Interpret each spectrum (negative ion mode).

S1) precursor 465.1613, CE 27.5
mass 59.0138 | intensity 100 | label C2H3O2-
mass 243.0872 | intensity 58 | label C11H15O6-
mass 101.0245 | intensity 56 | label C4H5O3-
mass 155.0351 | intensity 40 | label C7H7O4-
mass 141.0558 | intensity 32 | label C7H9O3-
mass 89.0245 | intensity 28 | label C3H5O3-
mass 71.0138 | intensity 23 | label C3H3O2-
mass 179.0561 | intensity 16 | label C6H11O6-
mass 68.9982 | intensity 16 | label C3HO2-
mass 119.0350 | intensity 16 | label C4H7O4-
mass 405.2132 | intensity 12
mass 95.0140 | intensity 12 | label C5H3O2-
mass 113.0247 | intensity 11 | label C5H5O3-
mass 123.0455 | intensity 9 | label C7H7O2-
mass 127.0402 | intensity 8 | label C6H7O3-
mass 161.0457 | intensity 6 | label C6H9O5-
mass 125.0247 | intensity 6 | label C6H5O3-
mass 405.1413 | intensity 6 | label C17H25O11- (loss of C2H4O2)
mass 85.0295 | intensity 5 | label C4H5O2-
mass 69.0348 | intensity 4 | label C4H5O-
mass 97.0297 | intensity 4 | label C5H5O2-
mass 143.0353 | intensity 3
mass 285.0412 | intensity 3
-> The ion is C19H29O13-. (p = 1.00).

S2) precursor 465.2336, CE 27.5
mass 465.2334 | intensity 100 | label precursor
mass 71.0138 | intensity 46 | label C3H3O2-
mass 101.0244 | intensity 43 | label C4H5O3-
mass 333.1916 | intensity 37 | label C16H29O7-
mass 59.0138 | intensity 34 | label C2H3O2-
mass 73.0294 | intensity 23 | label C3H5O2-
mass 85.0295 | intensity 21 | label C4H5O2-
mass 113.0245 | intensity 19 | label C5H5O3-
mass 161.0455 | intensity 18 | label C6H9O5-
mass 89.0244 | intensity 15 | label C3H5O3-
mass 99.0088 | intensity 9 | label C4H3O3-
mass 83.0138 | intensity 8 | label C4H3O2-
mass 159.0300 | intensity 5 | label C6H7O5-
mass 55.0188 | intensity 4
mass 149.0454 | intensity 4 | label C5H9O5-
mass 125.0244 | intensity 3 | label C6H5O3-
mass 233.0667 | intensity 3 | label C9H13O7-
mass 57.0344 | intensity 3 | label C3H5O-
mass 95.0139 | intensity 3 | label C5H3O2-
mass 131.0347 | intensity 3 | label C5H7O4-
mass 97.0294 | intensity 2 | label C5H5O2-
mass 87.0086 | intensity 2 | label C3H3O3-
mass 293.0882 | intensity 2 | label C11H17O9-
mass 119.0350 | intensity 2 | label C4H7O4-
mass 143.0352 | intensity 2 | label C6H7O4-
mass 115.0403 | intensity 2 | label C5H7O3-
mass 191.0563 | intensity 2 | label C7H11O6-
mass 171.1391 | intensity 2 | label C10H19O2-
mass 111.0089 | intensity 2 | label C5H3O3-
mass 334.1947 | intensity 2
mass 75.0086 | intensity 1 | label C2H3O3-
-> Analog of 1-Octen-3-yl primeveroside (C=CC(CCCCC)OC1OC(COC2OCC(O)C(O)C2O)C(O)C(O)C1O); mass difference +44.0262, +C2H4O. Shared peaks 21, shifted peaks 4. Likely C21H38O11, observed as [M-H]-.

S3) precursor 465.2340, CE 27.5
mass 465.2333 | intensity 100 | label precursor
mass 333.1918 | intensity 47 | label C16H29O7-
mass 101.0244 | intensity 43 | label C4H5O3-
mass 71.0138 | intensity 42 | label C3H3O2-
mass 59.0138 | intensity 34 | label C2H3O2-
mass 85.0295 | intensity 22 | label C4H5O2-
mass 73.0295 | intensity 22 | label C3H5O2-
mass 89.0244 | intensity 18 | label C3H5O3-
mass 161.0457 | intensity 17 | label C6H9O5-
mass 113.0245 | intensity 16 | label C5H5O3-
mass 99.0088 | intensity 9 | label C4H3O3-
mass 83.0138 | intensity 9 | label C4H3O2-
mass 125.0244 | intensity 4 | label C6H5O3-
mass 55.0187 | intensity 4
mass 149.0456 | intensity 4 | label C5H9O5-
mass 159.0296 | intensity 4 | label C6H7O5-
mass 57.0345 | intensity 3 | label C3H5O-
mass 233.0669 | intensity 3 | label C9H13O7-
mass 95.0139 | intensity 3 | label C5H3O2-
mass 131.0351 | intensity 3 | label C5H7O4-
mass 97.0295 | intensity 3 | label C5H5O2-
mass 334.1940 | intensity 3
mass 115.0399 | intensity 2 | label C5H7O3-
mass 119.0349 | intensity 2 | label C4H7O4-
mass 143.0349 | intensity 2 | label C6H7O4-
mass 191.0557 | intensity 2 | label C7H11O6-
mass 293.0883 | intensity 2 | label C11H17O9-
mass 87.0087 | intensity 2 | label C3H3O3-
mass 111.0089 | intensity 2 | label C5H3O3-
mass 75.0087 | intensity 2 | label C2H3O3-
-> Level 3: related to the [M-H]- ion of 1-Octen-3-yl primeveroside, C=CC(CCCCC)OC1OC(COC2OCC(O)C(O)C2O)C(O)C(O)C1O, with +C2H4O (+44.0262 Da). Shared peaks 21, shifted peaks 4. Formula C21H38O11, [M-H]-.

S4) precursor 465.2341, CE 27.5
mass 59.0138 | intensity 100 | label C2H3O2-
mass 89.0245 | intensity 28 | label C3H5O3-
mass 101.0245 | intensity 22 | label C4H5O3-
mass 71.0138 | intensity 21 | label C3H3O2-
mass 405.2132 | intensity 18 | label C19H33O9- (loss of C2H4O2)
mass 243.0873 | intensity 10
mass 119.0350 | intensity 10 | label C4H7O4-
mass 179.0563 | intensity 9 | label C6H11O6-
mass 113.0245 | intensity 8 | label C5H5O3-
mass 161.0458 | intensity 6 | label C6H9O5-
mass 127.0401 | intensity 5 | label C6H7O3-
mass 117.0194 | intensity 5
mass 85.0295 | intensity 4 | label C4H5O2-
mass 140.0719 | intensity 4
mass 73.0295 | intensity 3 | label C3H5O2-
-> Level 3: related to the [M+HCOO]- ion of a known compound, CC(O)C=CC1(O)C(C)C(OC2OC(CO)C(O)C(O)C2O)C(O)CC1(C)C, with +CH2 (+14.0157 Da). 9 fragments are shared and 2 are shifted. Ion C21H37O11-, neutral C20H36O9. Most simply one more CH2 (methylated form or homolog), position undetermined. The formula is firmer than the structure.

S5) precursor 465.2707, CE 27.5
mass 465.2705 | intensity 100 | label precursor
mass 59.0138 | intensity 60 | label C2H3O2-
mass 101.0244 | intensity 14 | label C4H5O3-
mass 71.0138 | intensity 14 | label C3H3O2-
mass 85.0295 | intensity 8 | label C4H5O2-
mass 73.0295 | intensity 6 | label C3H5O2-
mass 113.0245 | intensity 6 | label C5H5O3-
mass 447.2605 | intensity 4 | label C22H39O9- (loss of H2O)
mass 83.0138 | intensity 3 | label C4H3O2-
mass 89.0243 | intensity 3 | label C3H5O3-
mass 161.0453 | intensity 2 | label C6H9O5-
mass 99.0087 | intensity 2
mass 405.2495 | intensity 2
-> Ion C22H41O10-, likely [M-H]- of C22H42O10; structure open. (p = 0.98).

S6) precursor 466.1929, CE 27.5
mass 61.9883 | intensity 100
mass 59.0138 | intensity 32 | label C2H3O2-
mass 89.0244 | intensity 9 | label C3H5O3-
mass 137.0245 | intensity 8 | label C7H5O3-
mass 71.0138 | intensity 6 | label C3H3O2-
mass 119.0348 | intensity 3
mass 60.0171 | intensity 3
mass 406.2163 | intensity 3
-> Formula only (level 4): ion C19H32NO12-; adduct uncertain.

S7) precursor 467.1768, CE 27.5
mass 59.0138 | intensity 100 | label C2H3O2-
mass 407.1557 | intensity 52 | label C17H27O11- (loss of C2H4O2)
mass 71.0138 | intensity 36 | label C3H3O2-
mass 61.9883 | intensity 30
mass 89.0244 | intensity 29 | label C3H5O3-
mass 101.0244 | intensity 28 | label C4H5O3-
mass 113.0245 | intensity 15 | label C5H5O3-
mass 375.1295 | intensity 13 | label C16H23O10- (loss of C3H8O3)
mass 119.0350 | intensity 12 | label C4H7O4-
mass 347.1348 | intensity 11 | label C15H23O9-
mass 195.0669 | intensity 11 | label C10H11O4-
mass 179.0558 | intensity 8 | label C6H11O6-
mass 85.0295 | intensity 8 | label C4H5O2-
mass 161.0458 | intensity 6 | label C6H9O5-
mass 73.0295 | intensity 6 | label C3H5O2-
mass 137.0244 | intensity 5 | label C7H5O3-
mass 82.9543 | intensity 5
mass 167.0712 | intensity 4 | label C9H11O3-
mass 99.0088 | intensity 4
mass 227.0907 | intensity 4
mass 97.0295 | intensity 3
mass 88.9881 | intensity 3
-> The ion is C19H31O13-. (p = 0.98).

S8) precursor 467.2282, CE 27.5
mass 174.0169 | intensity 100 | label C6H6O6-•
mass 371.1867 | intensity 90 | label C22H27O5- (loss of C2H8O4)
mass 160.8423 | intensity 88
mass 135.0300 | intensity 73 | label C4H7O5-
mass 331.1917 | intensity 63 | label C20H27O4-
mass 345.2072 | intensity 52 | label C21H29O4-
mass 75.0087 | intensity 49 | label C2H3O3-
mass 305.2132 | intensity 42 | label C19H29O3-
mass 449.2181 | intensity 40 | label C24H33O8- (loss of H2O)
mass 432.0563 | intensity 38
mass 277.2184 | intensity 34 | label C18H29O2-
mass 407.1714 | intensity 29 | label C21H27O8- (loss of C3H8O)
mass 389.1636 | intensity 29
mass 99.0086 | intensity 25 | label C4H3O3-
mass 349.2010 | intensity 24
mass 293.2110 | intensity 19
mass 413.1977 | intensity 19 | label C24H29O6- (loss of 3 H2O)
mass 72.9930 | intensity 18 | label C2HO3-
mass 59.0136 | intensity 18 | label C2H3O2-
mass 142.9985 | intensity 18 | label C5H3O5-
mass 347.1516 | intensity 17 | label C19H23O6-
mass 125.8734 | intensity 17
mass 165.1283 | intensity 17 | label C11H17O-
mass 401.1978 | intensity 16 | label C23H29O6- (loss of CH6O3)
mass 327.1967 | intensity 15 | label C21H27O3-
mass 431.2057 | intensity 15
mass 158.8468 | intensity 15
mass 431.0976 | intensity 15
mass 71.0138 | intensity 14 | label C3H3O2-
mass 283.0859 | intensity 13
mass 363.1481 | intensity 13
mass 387.2169 | intensity 13
mass 135.0455 | intensity 12 | label C8H7O2-
mass 161.0247 | intensity 11 | label C9H5O3-
mass 173.0093 | intensity 11 | label C6H5O6-
mass 317.2124 | intensity 11 | label C20H29O3-
-> The ion is C24H35O9-. (p = 0.93).

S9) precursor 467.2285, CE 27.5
mass 174.0171 | intensity 100 | label C6H6O6-•
mass 142.9985 | intensity 20 | label C5H3O5-
mass 293.2124 | intensity 12 | label C18H29O3-
mass 173.0093 | intensity 12 | label C6H5O6-
mass 112.9881 | intensity 12 | label C4HO4-
mass 135.0303 | intensity 10 | label C4H7O5-
mass 349.2025 | intensity 9 | label C20H29O5-
mass 99.0086 | intensity 7 | label C4H3O3-
mass 305.2119 | intensity 7 | label C19H29O3-
mass 156.0064 | intensity 7
mass 161.0242 | intensity 7 | label C9H5O3-
mass 72.9930 | intensity 6 | label C2HO3-
mass 175.0239 | intensity 6
mass 173.0453 | intensity 6 | label C7H9O5-
mass 135.0452 | intensity 5 | label C8H7O2-
mass 371.1488 | intensity 5
mass 345.2056 | intensity 5
mass 75.0087 | intensity 4 | label C2H3O3-
mass 115.0035 | intensity 4 | label C4H3O4-
mass 449.2155 | intensity 4
mass 59.0137 | intensity 4
mass 111.0088 | intensity 4
mass 113.9960 | intensity 4
mass 283.1331 | intensity 4
mass 431.0948 | intensity 4
mass 93.0347 | intensity 4
mass 133.0294 | intensity 4
mass 407.2086 | intensity 4
mass 71.0138 | intensity 3
mass 191.0567 | intensity 3
mass 284.0327 | intensity 3
-> Ion C24H35O9-, likely [M-H]- of C24H36O9; structure open. (p = 0.91).

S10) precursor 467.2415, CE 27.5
mass 239.2015 | intensity 100 | label C15H27O2-
mass 467.2408 | intensity 33 | label precursor
mass 152.9959 | intensity 19 | label C3H6O5P-
mass 78.9590 | intensity 10 | label O3P-
mass 245.0427 | intensity 5 | label C6H14O8P-
mass 240.2049 | intensity 4
mass 227.0330 | intensity 3
-> Level 3: LPG 15:1 | C21H41O9P | [M-H]-.

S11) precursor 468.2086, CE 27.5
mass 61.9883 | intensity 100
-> Precursor ion composition C19H34NO12-; no structure assigned.

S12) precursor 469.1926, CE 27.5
mass 89.0245 | intensity 100 | label C3H5O3-
mass 59.0138 | intensity 96 | label C2H3O2-
mass 149.0457 | intensity 77 | label C5H9O5-
mass 71.0138 | intensity 56 | label C3H3O2-
mass 101.0245 | intensity 42 | label C4H5O3-
mass 131.0349 | intensity 27 | label C5H7O4-
mass 409.1708 | intensity 24
mass 179.0348 | intensity 20 | label C9H7O4-
mass 73.0295 | intensity 18 | label C3H5O2-
mass 135.0453 | intensity 17 | label C8H7O2-
mass 191.0561 | intensity 15 | label C7H11O6-
mass 113.0248 | intensity 12 | label C5H5O3-
mass 85.0293 | intensity 10 | label C4H5O2-
mass 119.0350 | intensity 9 | label C4H7O4-
mass 195.0663 | intensity 6 | label C10H11O4-
mass 277.1290 | intensity 5 | label C12H21O7-
mass 307.0829 | intensity 4
mass 165.0195 | intensity 4 | label C8H5O4-
mass 61.9883 | intensity 4
mass 87.0089 | intensity 3
mass 125.0247 | intensity 3
mass 225.0764 | intensity 3
-> The ion is C19H33O13-. (p = 0.99).

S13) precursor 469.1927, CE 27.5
mass 89.0245 | intensity 100 | label C3H5O3-
mass 59.0138 | intensity 99 | label C2H3O2-
mass 149.0456 | intensity 78 | label C5H9O5-
mass 71.0138 | intensity 63 | label C3H3O2-
mass 101.0245 | intensity 49 | label C4H5O3-
mass 409.1712 | intensity 43 | label C17H29O11- (loss of C2H4O2)
mass 131.0351 | intensity 26 | label C5H7O4-
mass 73.0296 | intensity 16 | label C3H5O2-
mass 61.9883 | intensity 15
mass 113.0245 | intensity 14 | label C5H5O3-
mass 179.0351 | intensity 14 | label C9H7O4-
mass 191.0562 | intensity 13 | label C7H11O6-
mass 85.0296 | intensity 12 | label C4H5O2-
mass 135.0454 | intensity 12 | label C8H7O2-
mass 99.0087 | intensity 9 | label C4H3O3-
mass 119.0351 | intensity 9 | label C4H7O4-
mass 195.0657 | intensity 6 | label C10H11O4-
mass 137.0245 | intensity 5 | label C7H5O3-
mass 125.0244 | intensity 5 | label C6H5O3-
mass 161.0459 | intensity 4
mass 180.0425 | intensity 4
mass 277.1279 | intensity 4
mass 179.0569 | intensity 4
mass 251.0775 | intensity 3
mass 143.0347 | intensity 3
-> The ion is C19H33O13-. (p = 0.99).

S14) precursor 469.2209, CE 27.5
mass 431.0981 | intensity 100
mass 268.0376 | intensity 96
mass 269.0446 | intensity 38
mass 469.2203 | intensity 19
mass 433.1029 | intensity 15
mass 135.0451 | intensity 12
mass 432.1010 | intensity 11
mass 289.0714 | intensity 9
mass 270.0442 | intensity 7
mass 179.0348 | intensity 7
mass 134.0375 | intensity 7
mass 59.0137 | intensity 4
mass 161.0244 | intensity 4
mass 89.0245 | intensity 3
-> Unassigned.

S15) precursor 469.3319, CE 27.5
mass 469.3322 | intensity 100 | label precursor
mass 423.3268 | intensity 70 | label C29H43O2- (loss of CH2O2)
mass 424.3301 | intensity 6
mass 407.2962 | intensity 4 | label C28H39O2- (loss of C2H6O2)
mass 393.2797 | intensity 3 | label C27H37O2- (loss of C3H8O2)
mass 409.3108 | intensity 3 | label C28H41O2- (loss of C2H4O2)
mass 241.2169 | intensity 3
mass 425.3433 | intensity 2
-> The ion is C30H45O4-. Class: Prenol lipids. (p = 1.00).

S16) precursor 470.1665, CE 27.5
mass 89.0244 | intensity 100 | label C3H5O3-
mass 293.0879 | intensity 97 | label C11H17O9-
mass 59.0138 | intensity 84 | label C2H3O2-
mass 71.0138 | intensity 74 | label C3H3O2-
mass 125.0245 | intensity 48 | label C6H5O3-
mass 133.0660 | intensity 37 | label C9H9O-
mass 233.0663 | intensity 26 | label C9H13O7-
mass 149.0452 | intensity 19 | label C5H9O5-
mass 131.0347 | intensity 16 | label C5H7O4-
mass 101.0243 | intensity 15 | label C4H5O3-
mass 97.0294 | intensity 12 | label C5H5O2-
mass 99.0087 | intensity 11 | label C4H3O3-
mass 191.0560 | intensity 11 | label C7H11O6-
mass 73.0294 | intensity 10 | label C3H5O2-
mass 85.0294 | intensity 9 | label C4H5O2-
mass 427.1597 | intensity 8
mass 115.0402 | intensity 8 | label C5H7O3-
mass 113.0246 | intensity 8 | label C5H5O3-
mass 69.0345 | intensity 5 | label C4H5O-
mass 83.0138 | intensity 5 | label C4H3O2-
mass 143.0352 | intensity 5 | label C6H7O4-
mass 161.0453 | intensity 4 | label C6H9O5-
mass 81.0344 | intensity 3
mass 87.0085 | intensity 3
mass 132.8240 | intensity 3
-> Tentative composition C21H28NO11-. (p = 0.78).

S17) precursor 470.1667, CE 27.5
mass 293.0879 | intensity 100 | label C11H17O9-
mass 89.0244 | intensity 75 | label C3H5O3-
mass 59.0138 | intensity 65 | label C2H3O2-
mass 71.0138 | intensity 61 | label C3H3O2-
mass 125.0245 | intensity 35 | label C6H5O3-
mass 133.0660 | intensity 31 | label C9H9O-
mass 233.0667 | intensity 26 | label C9H13O7-
mass 149.0456 | intensity 19 | label C5H9O5-
mass 101.0244 | intensity 13 | label C4H5O3-
mass 131.0350 | intensity 13 | label C5H7O4-
mass 97.0295 | intensity 12 | label C5H5O2-
mass 191.0563 | intensity 11 | label C7H11O6-
mass 113.0245 | intensity 9 | label C5H5O3-
mass 427.1617 | intensity 9 | label C20H27O10- (loss of HNCO)
mass 73.0295 | intensity 9 | label C3H5O2-
mass 99.0088 | intensity 9 | label C4H3O3-
mass 85.0294 | intensity 7 | label C4H5O2-
mass 115.0401 | intensity 6 | label C5H7O3-
mass 81.0345 | intensity 4 | label C5H5O-
mass 69.0346 | intensity 4 | label C4H5O-
mass 83.0139 | intensity 4 | label C4H3O2-
mass 161.0457 | intensity 4
-> Tentative composition C21H28NO11-. (p = 0.78).

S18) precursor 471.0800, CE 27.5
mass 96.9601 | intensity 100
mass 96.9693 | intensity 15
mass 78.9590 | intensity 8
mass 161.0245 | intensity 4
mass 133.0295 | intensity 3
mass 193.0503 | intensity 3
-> Not annotated.
